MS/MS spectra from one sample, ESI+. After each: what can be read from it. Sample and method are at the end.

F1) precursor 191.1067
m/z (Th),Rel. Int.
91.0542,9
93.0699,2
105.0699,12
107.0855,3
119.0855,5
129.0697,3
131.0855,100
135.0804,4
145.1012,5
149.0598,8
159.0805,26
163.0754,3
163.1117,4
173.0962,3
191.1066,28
The ion is C12H15O2+. (p = 1.00). Elutes at 298 s.
Assigned peaks: 91.0542: C7H7+; 105.0699: C8H9+ loss of C4H6O2; 119.0855: C9H11+ loss of C3H4O2; 149.0598: C9H9O2+ loss of C3H6; 159.0805: C11H11O+ loss of CH4O; 163.1117: C11H15O+ loss of CO; 191.1066: C12H15O2+ precursor

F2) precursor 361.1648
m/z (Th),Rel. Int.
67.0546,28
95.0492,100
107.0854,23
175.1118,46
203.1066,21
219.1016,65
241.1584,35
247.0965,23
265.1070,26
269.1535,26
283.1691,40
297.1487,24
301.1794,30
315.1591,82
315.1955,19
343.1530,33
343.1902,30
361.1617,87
The ion is C20H25O6+. (p = 0.99). Elutes at 284 s.
Assigned peaks: 67.0546: C5H7+; 95.0492: C6H7O+; 107.0854: C8H11+; 175.1118: C12H15O+; 203.1066: C13H15O2+; 219.1016: C13H15O3+; 241.1584: C17H21O+; 247.0965: C14H15O4+; 265.1070: C14H17O5+ loss of C6H8O; 269.1535: C18H21O2+ loss of C2H4O4; 283.1691: C19H23O2+ loss of CH2O4; 297.1487: C19H21O3+ loss of CH2O2 + H2O; 315.1591: C19H23O4+ loss of CH2O2; 343.1530: C20H23O5+ loss of H2O; 361.1617: C20H25O6+ precursor

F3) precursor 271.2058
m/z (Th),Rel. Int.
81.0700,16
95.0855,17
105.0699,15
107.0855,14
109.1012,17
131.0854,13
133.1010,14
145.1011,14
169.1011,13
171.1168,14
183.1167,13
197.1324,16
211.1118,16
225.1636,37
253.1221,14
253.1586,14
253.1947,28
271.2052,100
The ion is C19H27O+. (p = 1.00). Elutes at 282 s.
Assigned peaks: 81.0700: C6H9+; 95.0855: C7H11+; 105.0699: C8H9+; 107.0855: C8H11+; 109.1012: C8H13+; 169.1011: C13H13+; 171.1168: C13H15+; 183.1167: C14H15+ loss of C5H12O; 197.1324: C15H17+ loss of C4H10O; 225.1636: C17H21+ loss of C2H6O; 253.1947: C19H25+ loss of H2O; 271.2052: C19H27O+ precursor

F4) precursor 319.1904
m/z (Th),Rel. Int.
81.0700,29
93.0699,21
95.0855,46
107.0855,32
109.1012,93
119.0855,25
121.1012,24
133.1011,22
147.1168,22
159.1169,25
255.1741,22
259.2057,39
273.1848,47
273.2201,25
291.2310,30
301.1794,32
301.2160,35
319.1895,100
The ion is C19H27O4+. (p = 0.99). Elutes at 300 s.
Assigned peaks: 81.0700: C6H9+; 93.0699: C7H9+; 95.0855: C7H11+; 107.0855: C8H11+; 109.1012: C8H13+; 119.0855: C9H11+; 255.1741: C18H23O+ loss of CH2O2 + H2O; 273.1848: C18H25O2+ loss of CH2O2; 301.1794: C19H25O3+ loss of H2O; 319.1895: C19H27O4+ precursor

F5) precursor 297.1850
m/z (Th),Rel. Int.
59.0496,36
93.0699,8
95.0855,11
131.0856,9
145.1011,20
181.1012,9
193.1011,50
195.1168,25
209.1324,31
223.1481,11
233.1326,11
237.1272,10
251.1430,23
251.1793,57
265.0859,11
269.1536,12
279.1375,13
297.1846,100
The ion is C20H25O2+. (p = 1.00). Elutes at 285 s.
Assigned peaks: 59.0496: C3H7O+; 93.0699: C7H9+; 95.0855: C7H11+; 181.1012: C14H13+; 193.1011: C15H13+; 195.1168: C15H15+; 209.1324: C16H17+ loss of C4H8O2; 223.1481: C17H19+ loss of C3H6O2; 233.1326: C18H17+ loss of C2H8O2; 237.1272: C17H17O+ loss of C3H8O; 251.1430: C18H19O+ loss of C2H6O; 251.1793: C19H23+ loss of CH2O2; 269.1536: C18H21O2+ loss of C2H4; 297.1846: C20H25O2+ precursor

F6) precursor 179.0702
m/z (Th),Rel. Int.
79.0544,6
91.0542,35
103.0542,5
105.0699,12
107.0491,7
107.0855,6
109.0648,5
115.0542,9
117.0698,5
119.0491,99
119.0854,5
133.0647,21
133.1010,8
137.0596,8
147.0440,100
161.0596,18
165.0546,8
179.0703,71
The ion is C10H11O3+. (p = 1.00). Elutes at 280 s.
Assigned peaks: 79.0544: C6H7+; 91.0542: C7H7+ loss of C3H4O3; 103.0542: C8H7+ loss of C2H4O3; 105.0699: C8H9+ loss of C2H2O3; 107.0491: C7H7O+ loss of C3H4O2; 107.0855: C8H11+ loss of C2O3; 109.0648: C7H9O+ loss of C3H2O2; 115.0542: C9H7+ loss of CH2O2 + H2O; 117.0698: C9H9+ loss of CH2O3; 119.0491: C8H7O+ loss of C2H4O2; 133.0647: C9H9O+ loss of CH2O2; 137.0596: C8H9O2+ loss of C2H2O; 147.0440: C9H7O2+ loss of CH4O; 161.0596: C10H9O2+ loss of H2O; 165.0546: C9H9O3+ loss of CH2; 179.0703: C10H11O3+ precursor

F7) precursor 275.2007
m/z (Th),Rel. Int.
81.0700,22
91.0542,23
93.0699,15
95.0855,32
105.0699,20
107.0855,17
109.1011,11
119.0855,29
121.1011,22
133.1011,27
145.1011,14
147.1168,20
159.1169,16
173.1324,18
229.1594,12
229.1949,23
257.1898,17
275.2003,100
The ion is C18H27O2+. Class: Fatty Acyls. (p = 1.00). Elutes at 290 s.
Assigned peaks: 81.0700: C6H9+; 91.0542: C7H7+; 93.0699: C7H9+; 95.0855: C7H11+; 105.0699: C8H9+; 107.0855: C8H11+; 109.1011: C8H13+; 119.0855: C9H11+; 173.1324: C13H17+; 229.1594: C16H21O+ loss of C2H6O; 229.1949: C17H25+ loss of CH2O2; 257.1898: C18H25O+ loss of H2O; 275.2003: C18H27O2+ precursor

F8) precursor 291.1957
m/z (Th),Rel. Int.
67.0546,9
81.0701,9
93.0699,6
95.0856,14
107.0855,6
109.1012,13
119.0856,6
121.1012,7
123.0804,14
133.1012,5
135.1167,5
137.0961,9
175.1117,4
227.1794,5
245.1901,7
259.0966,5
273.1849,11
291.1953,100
The ion is C18H27O3+. (p = 1.00). Elutes at 298 s.
Assigned peaks: 67.0546: C5H7+; 81.0701: C6H9+; 93.0699: C7H9+; 95.0856: C7H11+; 107.0855: C8H11+; 109.1012: C8H13+; 119.0856: C9H11+; 123.0804: C8H11O+; 135.1167: C10H15+; 137.0961: C9H13O+; 175.1117: C12H15O+; 227.1794: C17H23+ loss of CH2O2 + H2O; 245.1901: C17H25O+ loss of CH2O2; 273.1849: C18H25O2+ loss of H2O; 291.1953: C18H27O3+ precursor

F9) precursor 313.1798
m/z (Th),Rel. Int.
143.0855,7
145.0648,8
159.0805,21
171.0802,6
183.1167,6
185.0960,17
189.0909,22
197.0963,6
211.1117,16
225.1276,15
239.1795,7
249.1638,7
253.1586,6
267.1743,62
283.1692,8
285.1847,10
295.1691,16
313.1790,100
The ion is C20H25O3+. (p = 1.00). Elutes at 299 s.
Assigned peaks: 143.0855: C11H11+; 145.0648: C10H9O+; 159.0805: C11H11O+; 171.0802: C12H11O+; 183.1167: C14H15+; 185.0960: C13H13O+; 189.0909: C12H13O2+; 197.0963: C14H13O+; 211.1117: C15H15O+; 225.1276: C16H17O+ loss of C4H8O2; 239.1795: C18H23+ loss of C2H2O3; 249.1638: C19H21+ loss of CH2O2 + H2O; 253.1586: C18H21O+ loss of C2H4O2; 267.1743: C19H23O+ loss of CH2O2; 283.1692: C19H23O2+ loss of CH2O; 285.1847: C19H25O2+ loss of CO; 295.1691: C20H23O2+ loss of H2O; 313.1790: C20H25O3+ precursor

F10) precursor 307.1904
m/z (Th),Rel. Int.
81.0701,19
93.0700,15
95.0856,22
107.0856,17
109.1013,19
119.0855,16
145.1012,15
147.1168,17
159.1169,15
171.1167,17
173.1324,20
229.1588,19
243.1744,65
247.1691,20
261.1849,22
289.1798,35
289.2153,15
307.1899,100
The ion is C18H27O4+. (p = 1.00). Elutes at 291 s.
Assigned peaks: 81.0701: C6H9+; 93.0700: C7H9+; 95.0856: C7H11+; 107.0856: C8H11+; 109.1013: C8H13+; 119.0855: C9H11+; 171.1167: C13H15+; 173.1324: C13H17+; 229.1588: C16H21O+ loss of C2H6O3; 243.1744: C17H23O+ loss of CH2O2 + H2O; 247.1691: C16H23O2+ loss of C2H4O2; 261.1849: C17H25O2+ loss of CH2O2; 289.1798: C18H25O3+ loss of H2O; 307.1899: C18H27O4+ precursor

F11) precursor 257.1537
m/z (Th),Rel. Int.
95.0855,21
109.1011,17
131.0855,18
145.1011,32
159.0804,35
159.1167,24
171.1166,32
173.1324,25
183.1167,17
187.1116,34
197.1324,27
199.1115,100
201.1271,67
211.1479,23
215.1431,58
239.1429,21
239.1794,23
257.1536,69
The ion is C17H21O2+. (p = 0.99). Elutes at 281 s.
Assigned peaks: 95.0855: C7H11+; 109.1011: C8H13+; 159.0804: C11H11O+ loss of C6H10O; 171.1166: C13H15+ loss of C4H6O2; 173.1324: C13H17+ loss of C4H4O2; 183.1167: C14H15+ loss of C3H6O2; 187.1116: C13H15O+ loss of C4H6O; 197.1324: C15H17+ loss of C2H4O2; 199.1115: C14H15O+ loss of C3H6O; 201.1271: C14H17O+ loss of C3H4O; 211.1479: C16H19+ loss of CH2O2; 215.1431: C15H19O+ loss of C2H2O; 239.1429: C17H19O+ loss of H2O; 257.1536: C17H21O2+ precursor

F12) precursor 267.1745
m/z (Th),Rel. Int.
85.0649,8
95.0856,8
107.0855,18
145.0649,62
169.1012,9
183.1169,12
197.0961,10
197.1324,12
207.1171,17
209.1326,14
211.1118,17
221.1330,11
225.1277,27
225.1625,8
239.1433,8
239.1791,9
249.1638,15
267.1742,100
The ion is C19H23O+. (p = 1.00). Elutes at 292 s.
Assigned peaks: 85.0649: C5H9O+; 95.0856: C7H11+; 107.0855: C8H11+; 145.0649: C10H9O+; 169.1012: C13H13+ loss of C6H10O; 183.1169: C14H15+ loss of C5H8O; 197.0961: C14H13O+ loss of C5H10; 197.1324: C15H17+ loss of C4H6O; 207.1171: C16H15+ loss of C3H8O; 209.1326: C16H17+ loss of C3H6O; 211.1118: C15H15O+ loss of C4H8; 221.1330: C17H17+ loss of C2H6O; 225.1277: C16H17O+ loss of C3H6; 239.1433: C17H19O+ loss of C2H4; 239.1791: C18H23+ loss of CO; 249.1638: C19H21+ loss of H2O; 267.1742: C19H23O+ precursor

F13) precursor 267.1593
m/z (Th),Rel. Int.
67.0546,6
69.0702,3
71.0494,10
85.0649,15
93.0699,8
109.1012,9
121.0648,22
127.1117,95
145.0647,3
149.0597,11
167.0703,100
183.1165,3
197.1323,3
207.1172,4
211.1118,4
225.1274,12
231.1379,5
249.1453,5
The ion is C15H23O4+. (p = 1.00). Elutes at 284 s.
Assigned peaks: 67.0546: C5H7+; 71.0494: C4H7O+; 85.0649: C5H9O+; 93.0699: C7H9+; 109.1012: C8H13+; 121.0648: C8H9O+; 127.1117: C8H15O+; 149.0597: C9H9O2+; 167.0703: C9H11O3+; 231.1379: C15H19O2+ loss of 2 H2O

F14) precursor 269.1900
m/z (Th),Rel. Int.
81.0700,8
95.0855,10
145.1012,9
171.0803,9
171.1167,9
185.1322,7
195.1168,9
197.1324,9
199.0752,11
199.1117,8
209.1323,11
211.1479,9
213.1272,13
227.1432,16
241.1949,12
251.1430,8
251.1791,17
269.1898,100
The ion is C19H25O+. (p = 0.99). Elutes at 284 s.
Assigned peaks: 81.0700: C6H9+; 95.0855: C7H11+; 171.0803: C12H11O+ loss of C7H14; 171.1167: C13H15+ loss of C6H10O; 185.1322: C14H17+ loss of C5H8O; 195.1168: C15H15+ loss of C4H10O; 197.1324: C15H17+ loss of C4H8O; 199.1117: C14H15O+ loss of C5H10; 209.1323: C16H17+ loss of C3H8O; 211.1479: C16H19+ loss of C3H6O; 213.1272: C15H17O+ loss of C4H8; 227.1432: C16H19O+ loss of C3H6; 241.1949: C18H25+ loss of CO; 251.1791: C19H23+ loss of H2O; 269.1898: C19H25O+ precursor

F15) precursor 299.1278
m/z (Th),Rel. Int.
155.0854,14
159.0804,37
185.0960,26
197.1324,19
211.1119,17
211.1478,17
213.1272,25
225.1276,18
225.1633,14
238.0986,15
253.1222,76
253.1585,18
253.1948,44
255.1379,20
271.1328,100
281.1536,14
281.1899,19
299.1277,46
The ion is C18H19O4+. (p = 0.99). Elutes at 282 s.
Assigned peaks: 155.0854: C12H11+; 159.0804: C11H11O+; 185.0960: C13H13O+; 197.1324: C15H17+; 211.1119: C15H15O+ loss of C3H4O3; 211.1478: C16H19+ loss of C2O4; 213.1272: C15H17O+ loss of C3H2O3; 225.1276: C16H17O+ loss of C2H2O3; 238.0986: C16H14O2+•; 253.1222: C17H17O2+ loss of CH2O2; 255.1379: C17H19O2+ loss of CO2; 271.1328: C17H19O3+ loss of CO; 299.1277: C18H19O4+ precursor

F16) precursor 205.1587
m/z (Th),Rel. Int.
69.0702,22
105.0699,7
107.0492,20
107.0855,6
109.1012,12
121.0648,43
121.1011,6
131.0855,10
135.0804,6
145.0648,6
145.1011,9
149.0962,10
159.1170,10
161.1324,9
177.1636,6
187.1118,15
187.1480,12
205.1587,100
The ion is C14H21O+. (p = 1.00). Elutes at 289 s.
Assigned peaks: 69.0702: C5H9+; 105.0699: C8H9+; 107.0492: C7H7O+ loss of C7H14; 107.0855: C8H11+ loss of C6H10O; 109.1012: C8H13+ loss of C6H8O; 121.0648: C8H9O+ loss of C6H12; 135.0804: C9H11O+ loss of C5H10; 149.0962: C10H13O+ loss of C4H8; 161.1324: C12H17+ loss of C2H4O; 177.1636: C13H21+ loss of CO; 187.1480: C14H19+ loss of H2O; 205.1587: C14H21O+ precursor

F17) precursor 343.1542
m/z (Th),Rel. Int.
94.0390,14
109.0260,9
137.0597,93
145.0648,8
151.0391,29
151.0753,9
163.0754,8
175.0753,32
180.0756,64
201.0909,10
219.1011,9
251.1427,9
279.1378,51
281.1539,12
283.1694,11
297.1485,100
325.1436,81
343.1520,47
The ion is C20H23O5+. (p = 0.99). Elutes at 294 s.
Assigned peaks: 137.0597: C8H9O2+; 145.0648: C10H9O+; 151.0391: C8H7O3+; 151.0753: C9H11O2+; 163.0754: C10H11O2+; 175.0753: C11H11O2+; 201.0909: C13H13O2+; 219.1011: C13H15O3+; 251.1427: C18H19O+ loss of C2H4O4; 279.1378: C19H19O2+ loss of CH2O2 + H2O; 281.1539: C19H21O2+ loss of CH2O3; 297.1485: C19H21O3+ loss of CH2O2; 325.1436: C20H21O4+ loss of H2O; 343.1520: C20H23O5+ precursor

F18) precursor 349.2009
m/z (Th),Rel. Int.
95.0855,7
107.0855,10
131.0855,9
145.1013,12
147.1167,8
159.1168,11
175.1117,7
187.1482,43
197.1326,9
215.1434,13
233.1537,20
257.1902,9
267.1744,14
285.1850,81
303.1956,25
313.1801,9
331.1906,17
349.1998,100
Likely formula C20H28O5 ([M+H]+, ion C20H29O5+). (p = 0.95). Elutes at 294 s.
Assigned peaks: 95.0855: C7H11+; 107.0855: C8H11+; 175.1117: C12H15O+; 187.1482: C14H19+; 197.1326: C15H17+; 215.1434: C15H19O+; 233.1537: C15H21O2+; 257.1902: C18H25O+ loss of C2H4O4; 267.1744: C19H23O+ loss of CH6O4; 285.1850: C19H25O2+ loss of CH2O2 + H2O; 303.1956: C19H27O3+ loss of CH2O2; 313.1801: C20H25O3+ loss of 2 H2O; 331.1906: C20H27O4+ loss of H2O; 349.1998: C20H29O5+ precursor

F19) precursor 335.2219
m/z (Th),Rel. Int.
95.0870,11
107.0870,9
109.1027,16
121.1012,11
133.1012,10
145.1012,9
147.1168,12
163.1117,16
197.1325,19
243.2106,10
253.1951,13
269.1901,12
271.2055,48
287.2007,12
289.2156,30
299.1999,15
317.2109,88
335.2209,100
Likely formula C20H30O4 ([M+H]+, ion C20H31O4+). Class: Prenol lipids. (p = 0.95). Elutes at 288 s.
Chance of each structure for C20H30O4 [M+H]+: C=CC1(C)CC(O)C2(CCC3C(C)(C(=O)O)CCCC3(C)C2=O)C1: 9%; 8alpha-8-Hydroxy-12-oxo-13-abieten-18-oic acid, CC(C)C1=CC2(O)CCC3C(C)(C(=O)O)CCCC3(C)C2CC1=O: 7%; not listed: 84%
Assigned peaks: 163.1117: C11H15O+; 243.2106: C18H27+ loss of C2H4O4; 253.1951: C19H25+ loss of CH6O4; 269.1901: C19H25O+ loss of CH6O3; 271.2055: C19H27O+ loss of CH2O2 + H2O; 287.2007: C19H27O2+ loss of CH4O2; 289.2156: C19H29O2+ loss of CH2O2; 299.1999: C20H27O2+ loss of 2 H2O; 317.2109: C20H29O3+ loss of H2O; 335.2209: C20H31O4+ precursor

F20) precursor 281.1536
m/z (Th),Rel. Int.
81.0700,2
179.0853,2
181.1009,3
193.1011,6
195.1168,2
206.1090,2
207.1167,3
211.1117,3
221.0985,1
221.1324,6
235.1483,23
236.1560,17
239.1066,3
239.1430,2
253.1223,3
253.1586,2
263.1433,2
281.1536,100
The ion is C19H21O2+. (p = 0.98). Elutes at 293 s.
Assigned peaks: 81.0700: C6H9+; 179.0853: C14H11+; 181.1009: C14H13+; 193.1011: C15H13+ loss of C4H8O2; 195.1168: C15H15+ loss of C4H6O2; 207.1167: C16H15+ loss of C3H6O2; 211.1117: C15H15O+ loss of C4H6O; 221.1324: C17H17+ loss of C2H4O2; 235.1483: C18H19+ loss of CH2O2; 236.1560: C18H20+•; 239.1066: C16H15O2+ loss of C3H6; 239.1430: C17H19O+ loss of C2H2O; 253.1223: C17H17O2+ loss of C2H4; 253.1586: C18H21O+ loss of CO; 263.1433: C19H19O+ loss of H2O; 281.1536: C19H21O2+ precursor

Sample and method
Source given for the study: environmental samples
Mass spectrometer: Q Exactive
Study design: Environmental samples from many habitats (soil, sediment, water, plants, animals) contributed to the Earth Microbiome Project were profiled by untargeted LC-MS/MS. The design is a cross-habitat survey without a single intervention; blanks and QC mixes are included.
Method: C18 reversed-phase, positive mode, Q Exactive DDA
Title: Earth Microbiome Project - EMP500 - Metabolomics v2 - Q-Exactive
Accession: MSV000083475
